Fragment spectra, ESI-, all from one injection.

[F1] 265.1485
265.1482[100] [precursor] 96.9601[28] [HO4S- (loss of C12H24)] 133.1268[1] 66.8908[1]
ID: C12H25O4S-; most likely C12H26O4S as [M-H]-. No structure assigned.
Candidates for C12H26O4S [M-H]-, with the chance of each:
  Dodecyl sulfate, CCCCCCCCCCCCOS(=O)(=O)O 0.30
  dodecan-5-yl hydrogen sulfate, CCCCCCCC(CCCC)OS(=O)(=O)O 0.04
  dodecan-4-yl hydrogen sulfate, CCCCCCCCC(CCC)OS(=O)(=O)O 0.04
  other 0.62

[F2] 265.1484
265.1481[100] [precursor] 96.9601[32] [HO4S- (loss of C12H24)] 122.9008[1] 64.8856[1]
ID: C12H25O4S-; most likely C12H26O4S as [M-H]-. No structure assigned. Likely class: Organic sulfuric acids and derivatives.
Candidates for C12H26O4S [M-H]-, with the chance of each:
  Dodecyl sulfate, CCCCCCCCCCCCOS(=O)(=O)O 0.30
  dodecan-5-yl hydrogen sulfate, CCCCCCCC(CCCC)OS(=O)(=O)O 0.04
  dodecan-4-yl hydrogen sulfate, CCCCCCCCC(CCC)OS(=O)(=O)O 0.04
  dodecan-6-yl hydrogen sulfate, CCCCCCC(CCCCC)OS(=O)(=O)O 0.03
  2-methylundecyl hydrogen sulfate, CCCCCCCCCC(C)COS(=O)(=O)O 0.03
  other 0.56

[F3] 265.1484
265.1480[100] [precursor] 96.9601[28] [HO4S- (loss of C12H24)] 148.9122[1] 154.8252[1] 171.8644[1] 169.0215[1] 68.9439[1] 64.9437[1]
ID: C12H25O4S-; most likely C12H26O4S as [M-H]-. No structure assigned.
Candidates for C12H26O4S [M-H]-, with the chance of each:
  Dodecyl sulfate, CCCCCCCCCCCCOS(=O)(=O)O 0.30
  dodecan-5-yl hydrogen sulfate, CCCCCCCC(CCCC)OS(=O)(=O)O 0.04
  dodecan-4-yl hydrogen sulfate, CCCCCCCCC(CCC)OS(=O)(=O)O 0.03
  other 0.63

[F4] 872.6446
367.3580[100] [C24H47O2-] 785.6130[42] 152.9960[37] [C3H6O5P-] 503.3540[37] 281.2491[32] [C18H33O2-] 78.9587[23] [O3P-] 521.3646[7] 706.1248[6] 417.2382[6] 221.1939[5] 90.9880[5]
ID: [M-H]- of PS 18:1_24:0, C48H92NO10P (rule-based lipid annotation).

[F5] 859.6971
799.6731[100] [C46H92N2O6P- (loss of C2H4O2)] 168.0434[38] [C4H11NO4P-] 78.9587[21] [O3P-] 96.9698[16] [H2O4P-] 194.9471[13] 426.4579[11] 300.2552[10] [C17H34NO3-] 773.0749[10] 499.2045[10] 143.1239[10] 189.8707[10] 855.4245[10] 131.0511[9] [C9H7O-] 69.0509[7]
ID: [M+HCOO]- of SM 42:1;O2, C47H95N2O6P (rule-based lipid annotation).

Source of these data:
Sample origin: Homo sapiens
Instrument: Thermo Q Exactive Orbitrap
This injection: method: negative polarity, reversed-phase C18; extract: butanol-methanol (1:1); strain: LNCaP AI; material: LNCaP AI cells; chromatography: Reversed phase; Acquity CSH C18 (100 x 2.1mm, 1.7um)
Project: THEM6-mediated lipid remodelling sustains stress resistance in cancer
